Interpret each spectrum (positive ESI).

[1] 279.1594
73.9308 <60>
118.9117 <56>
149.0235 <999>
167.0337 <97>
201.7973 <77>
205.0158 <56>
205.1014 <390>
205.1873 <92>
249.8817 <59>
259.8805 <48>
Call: C16H23O4+; most likely C16H22O4 as [M+H]+. No structure assigned. Likely class: Benzene and substituted derivatives. RT = 6.8 min.
Fragment ions: 167.0337 C8H7O4+ (C8H16 lost)
Ranked candidates for C16H22O4 [M+H]+: 0.30 Dibutyl phthalate, CCCCOC(=O)c1ccccc1C(=O)OCCCC; 0.06 Diisobutyl phthalate, CC(C)COC(=O)c1ccccc1C(=O)OCC(C)C; 0.03 Dibutyl terephthalate, CCCCOC(=O)c1ccc(C(=O)OCCCC)cc1; 0.61 not listed

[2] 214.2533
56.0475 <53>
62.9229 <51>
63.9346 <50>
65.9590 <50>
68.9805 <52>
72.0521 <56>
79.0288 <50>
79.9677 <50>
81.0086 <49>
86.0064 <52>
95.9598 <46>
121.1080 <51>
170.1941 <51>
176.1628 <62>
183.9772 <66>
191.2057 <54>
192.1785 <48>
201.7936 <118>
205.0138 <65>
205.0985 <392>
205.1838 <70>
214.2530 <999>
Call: Unknown. RT = 7.5 min

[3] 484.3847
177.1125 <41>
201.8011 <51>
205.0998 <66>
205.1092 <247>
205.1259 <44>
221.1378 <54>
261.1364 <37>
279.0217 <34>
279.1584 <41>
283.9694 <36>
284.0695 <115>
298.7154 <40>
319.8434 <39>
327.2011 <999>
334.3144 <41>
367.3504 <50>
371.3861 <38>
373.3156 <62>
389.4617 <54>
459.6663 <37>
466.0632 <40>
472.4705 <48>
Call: No confident match or formula. RT = 18.3 min

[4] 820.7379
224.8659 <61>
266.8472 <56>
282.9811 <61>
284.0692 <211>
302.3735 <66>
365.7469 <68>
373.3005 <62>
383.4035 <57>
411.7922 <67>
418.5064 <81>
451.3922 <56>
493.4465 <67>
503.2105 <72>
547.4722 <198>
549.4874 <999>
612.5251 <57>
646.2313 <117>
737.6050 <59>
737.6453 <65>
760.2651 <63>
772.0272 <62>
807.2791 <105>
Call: Lipid: TG 48:2 (C51H94O6, [M+NH4]+). RT = 33.0 min.
Fragment ions: 549.4874 C35H65O4+; 547.4722 C35H63O4+; 451.3922 C32H51O+

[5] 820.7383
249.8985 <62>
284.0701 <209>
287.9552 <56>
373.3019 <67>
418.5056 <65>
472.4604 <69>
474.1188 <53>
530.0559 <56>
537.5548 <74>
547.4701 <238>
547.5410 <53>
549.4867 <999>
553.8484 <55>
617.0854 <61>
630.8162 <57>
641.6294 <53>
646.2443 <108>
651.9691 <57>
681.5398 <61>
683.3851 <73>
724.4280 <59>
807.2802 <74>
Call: Lipid: TG 48:2 (C51H94O6, [M+NH4]+). RT = 33.7 min.
Fragment ions: 549.4867 C35H65O4+

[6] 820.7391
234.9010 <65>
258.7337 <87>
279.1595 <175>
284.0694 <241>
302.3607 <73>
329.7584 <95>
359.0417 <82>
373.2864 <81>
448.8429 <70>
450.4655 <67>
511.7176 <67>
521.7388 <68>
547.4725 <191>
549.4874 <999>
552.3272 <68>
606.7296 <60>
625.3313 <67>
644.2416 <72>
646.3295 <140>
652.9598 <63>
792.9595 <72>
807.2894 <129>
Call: triacylglycerol; TG 48:2; C51H94O6; [M+NH4]+. RT = 34.4 min.
Fragment ions: 549.4874 C35H65O4+; 547.4725 C35H63O4+; 279.1595 C16H23O4+

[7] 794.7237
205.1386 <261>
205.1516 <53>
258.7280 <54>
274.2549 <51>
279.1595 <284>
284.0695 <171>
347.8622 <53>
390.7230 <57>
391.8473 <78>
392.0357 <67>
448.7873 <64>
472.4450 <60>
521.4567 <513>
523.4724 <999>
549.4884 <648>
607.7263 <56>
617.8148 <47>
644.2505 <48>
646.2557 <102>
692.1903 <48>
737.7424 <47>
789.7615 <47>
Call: Lipid: TG 46:1 (C49H92O6, [M+NH4]+). RT = 34.9 min.
Fragment ions: 549.4884 C35H65O4+; 523.4724 C33H63O4+; 521.4567 C33H61O4+; 279.1595 C16H23O4+

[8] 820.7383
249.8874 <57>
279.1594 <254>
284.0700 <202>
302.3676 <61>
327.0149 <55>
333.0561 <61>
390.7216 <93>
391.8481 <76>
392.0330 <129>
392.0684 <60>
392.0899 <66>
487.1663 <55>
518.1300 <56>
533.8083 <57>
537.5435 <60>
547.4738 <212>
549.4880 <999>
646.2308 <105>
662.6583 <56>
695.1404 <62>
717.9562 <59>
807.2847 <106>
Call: [M+NH4]+ of TG 48:2, C51H94O6 (rule-based lipid annotation). RT = 34.9 min.
Fragment ions: 549.4880 C35H65O4+; 547.4738 C35H63O4+; 279.1594 C16H23O4+

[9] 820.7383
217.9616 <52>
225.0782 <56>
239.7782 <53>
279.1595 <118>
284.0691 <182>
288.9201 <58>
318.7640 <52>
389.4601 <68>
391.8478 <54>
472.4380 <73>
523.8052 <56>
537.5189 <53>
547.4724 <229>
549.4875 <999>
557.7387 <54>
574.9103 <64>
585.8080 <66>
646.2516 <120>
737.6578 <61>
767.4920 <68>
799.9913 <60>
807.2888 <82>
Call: Level 3: TG 48:2 | C51H94O6 | [M+NH4]+. Only the total of carbons and double bonds is known. RT = 34.9 min.
Fragment ions: 549.4875 C35H65O4+; 547.4724 C35H63O4+; 279.1595 C16H23O4+

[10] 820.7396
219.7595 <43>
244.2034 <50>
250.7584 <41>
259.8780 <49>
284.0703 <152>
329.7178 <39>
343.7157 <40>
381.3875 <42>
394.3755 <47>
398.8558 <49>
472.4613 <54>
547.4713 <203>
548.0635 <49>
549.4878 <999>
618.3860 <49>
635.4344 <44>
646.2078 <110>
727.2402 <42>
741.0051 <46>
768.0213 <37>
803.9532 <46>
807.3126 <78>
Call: triacylglycerol; TG 48:2; C51H94O6; [M+NH4]+. Sum composition; the individual chains are not resolved. RT = 35.8 min.
Fragment ions: 549.4878 C35H65O4+; 547.4713 C35H63O4+

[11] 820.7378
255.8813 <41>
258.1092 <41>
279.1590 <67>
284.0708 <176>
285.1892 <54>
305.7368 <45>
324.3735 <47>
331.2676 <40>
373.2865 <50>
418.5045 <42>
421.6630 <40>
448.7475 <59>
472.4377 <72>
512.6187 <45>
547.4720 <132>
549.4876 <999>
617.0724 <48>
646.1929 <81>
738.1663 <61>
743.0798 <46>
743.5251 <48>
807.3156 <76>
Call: Level 3: TG 48:2 | C51H94O6 | [M+NH4]+. RT = 35.9 min.
Fragment ions: 549.4876 C35H65O4+; 547.4720 C35H63O4+; 279.1590 C16H23O4+

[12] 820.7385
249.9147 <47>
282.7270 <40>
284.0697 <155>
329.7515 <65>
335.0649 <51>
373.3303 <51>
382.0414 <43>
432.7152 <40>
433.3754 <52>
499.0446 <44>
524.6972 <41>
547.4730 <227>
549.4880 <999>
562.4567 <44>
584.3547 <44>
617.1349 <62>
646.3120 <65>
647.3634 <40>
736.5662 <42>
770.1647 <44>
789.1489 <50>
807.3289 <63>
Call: [M+NH4]+ of TG 48:2, C51H94O6 (rule-based lipid annotation). RT = 36.4 min.
Fragment ions: 549.4880 C35H65O4+; 547.4730 C35H63O4+; 373.3303 C22H45O4+

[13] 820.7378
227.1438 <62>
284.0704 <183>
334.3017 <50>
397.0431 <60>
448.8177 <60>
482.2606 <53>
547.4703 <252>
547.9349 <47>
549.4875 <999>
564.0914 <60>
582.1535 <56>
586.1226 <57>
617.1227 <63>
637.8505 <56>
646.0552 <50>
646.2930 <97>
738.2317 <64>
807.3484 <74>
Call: [M+NH4]+ of TG 48:2, C51H94O6 (rule-based lipid annotation). RT = 36.5 min.
Fragment ions: 549.4875 C35H65O4+; 227.1438 C16H19O+

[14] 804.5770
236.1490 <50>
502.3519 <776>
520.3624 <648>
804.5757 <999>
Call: C50H78NO7+; most likely C50H77NO7 as [M+H]+. No structure assigned. RT = 36.5 min.
Fragment ions: 804.5757 C50H78NO7+ (precursor); 520.3624 C30H50NO6+; 502.3519 C30H48NO5+; 236.1490 C10H22NO5+

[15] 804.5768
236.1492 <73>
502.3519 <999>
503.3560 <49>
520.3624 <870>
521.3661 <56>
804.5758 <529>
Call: C50H78NO7+; most likely C50H77NO7 as [M+H]+. No structure assigned. RT = 36.6 min.
Fragment ions: 804.5758 C50H78NO7+ (precursor); 520.3624 C30H50NO6+; 502.3519 C30H48NO5+; 236.1492 C10H22NO5+

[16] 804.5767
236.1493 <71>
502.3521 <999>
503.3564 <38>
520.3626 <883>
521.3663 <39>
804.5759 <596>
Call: C50H78NO7+; most likely C50H77NO7 as [M+H]+. No structure assigned. RT = 36.6 min.
Fragment ions: 804.5759 C50H78NO7+ (precursor); 520.3626 C30H50NO6+; 502.3521 C30H48NO5+; 236.1493 C10H22NO5+

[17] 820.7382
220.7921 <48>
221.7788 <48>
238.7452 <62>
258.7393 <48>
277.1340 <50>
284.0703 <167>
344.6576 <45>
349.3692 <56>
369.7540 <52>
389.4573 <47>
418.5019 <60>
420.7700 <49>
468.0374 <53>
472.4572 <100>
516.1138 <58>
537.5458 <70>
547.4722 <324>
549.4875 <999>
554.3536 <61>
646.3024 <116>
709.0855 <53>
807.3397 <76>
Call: [M+NH4]+ of TG 48:2, C51H94O6 (rule-based lipid annotation). Only the total of carbons and double bonds is known. RT = 37.0 min.
Fragment ions: 549.4875 C35H65O4+; 547.4722 C35H63O4+

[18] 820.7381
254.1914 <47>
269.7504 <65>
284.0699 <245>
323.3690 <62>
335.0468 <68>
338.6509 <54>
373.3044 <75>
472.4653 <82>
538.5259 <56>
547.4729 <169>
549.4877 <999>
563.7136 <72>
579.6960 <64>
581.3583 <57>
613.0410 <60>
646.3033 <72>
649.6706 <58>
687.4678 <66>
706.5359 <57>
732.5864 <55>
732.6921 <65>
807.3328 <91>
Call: triacylglycerol; TG 48:2; C51H94O6; [M+NH4]+. RT = 37.0 min.
Fragment ions: 549.4877 C35H65O4+; 547.4729 C35H63O4+

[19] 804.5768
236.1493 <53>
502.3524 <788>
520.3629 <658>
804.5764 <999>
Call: C50H78NO7+; most likely C50H77NO7 as [M+H]+. No structure assigned. RT = 37.1 min.
Fragment ions: 804.5764 C50H78NO7+ (precursor); 520.3629 C30H50NO6+; 502.3524 C30H48NO5+; 236.1493 C10H22NO5+

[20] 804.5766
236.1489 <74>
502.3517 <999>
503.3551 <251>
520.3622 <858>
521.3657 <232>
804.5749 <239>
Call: C50H78NO7+; most likely C50H77NO7 as [M+H]+. No structure assigned. RT = 37.2 min.
Fragment ions: 804.5749 C50H78NO7+ (precursor); 520.3622 C30H50NO6+; 502.3517 C30H48NO5+; 236.1489 C10H22NO5+

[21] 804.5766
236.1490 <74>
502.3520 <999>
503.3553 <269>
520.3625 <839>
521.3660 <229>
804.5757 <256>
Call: C50H78NO7+; most likely C50H77NO7 as [M+H]+. No structure assigned. RT = 37.2 min.
Fragment ions: 804.5757 C50H78NO7+ (precursor); 520.3625 C30H50NO6+; 502.3520 C30H48NO5+; 236.1490 C10H22NO5+

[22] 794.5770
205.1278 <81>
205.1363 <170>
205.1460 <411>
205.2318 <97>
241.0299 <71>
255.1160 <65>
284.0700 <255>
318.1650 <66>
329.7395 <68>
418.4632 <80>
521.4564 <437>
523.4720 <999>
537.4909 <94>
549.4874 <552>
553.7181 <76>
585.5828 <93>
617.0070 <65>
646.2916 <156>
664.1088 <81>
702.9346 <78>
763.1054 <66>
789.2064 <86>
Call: No annotation. RT = 37.5 min

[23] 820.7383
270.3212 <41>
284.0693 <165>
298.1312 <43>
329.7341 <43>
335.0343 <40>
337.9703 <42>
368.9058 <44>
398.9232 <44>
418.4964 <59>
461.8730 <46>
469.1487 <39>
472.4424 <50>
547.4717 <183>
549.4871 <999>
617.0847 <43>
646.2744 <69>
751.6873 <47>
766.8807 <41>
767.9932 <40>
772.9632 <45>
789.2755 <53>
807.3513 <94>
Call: Level 3: TG 48:2 | C51H94O6 | [M+NH4]+. RT = 37.6 min.
Fragment ions: 549.4871 C35H65O4+; 547.4717 C35H63O4+

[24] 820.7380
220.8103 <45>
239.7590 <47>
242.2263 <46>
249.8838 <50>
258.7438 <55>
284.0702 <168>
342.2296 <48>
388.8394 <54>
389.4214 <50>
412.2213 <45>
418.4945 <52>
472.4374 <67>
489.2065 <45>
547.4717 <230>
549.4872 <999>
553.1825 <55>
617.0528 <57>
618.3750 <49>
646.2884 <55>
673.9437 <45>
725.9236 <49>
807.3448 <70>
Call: Lipid: TG 48:2 (C51H94O6, [M+NH4]+). Only the total of carbons and double bonds is known. RT = 37.6 min.
Fragment ions: 549.4872 C35H65O4+; 547.4717 C35H63O4+; 472.4374 C28H58NO4+

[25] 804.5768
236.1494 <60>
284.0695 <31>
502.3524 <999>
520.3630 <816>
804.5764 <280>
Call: C50H78NO7+; most likely C50H77NO7 as [M+H]+. No structure assigned. RT = 37.7 min.
Fragment ions: 804.5764 C50H78NO7+ (precursor); 520.3630 C30H50NO6+; 502.3524 C30H48NO5+; 236.1494 C10H22NO5+

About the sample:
Organism: Chlorella sorokiniana
MS platform: LTQ Orbitrap
Study design: Chlorella sorokiniana cultures were extracted with different organic solvents to compare the metabolites recovered. The design compares extraction solvents with two replicate extractions each.
Material: culture
Project: Thesis - Chapter 3: Extraction Solvent
Tags: Microalgae
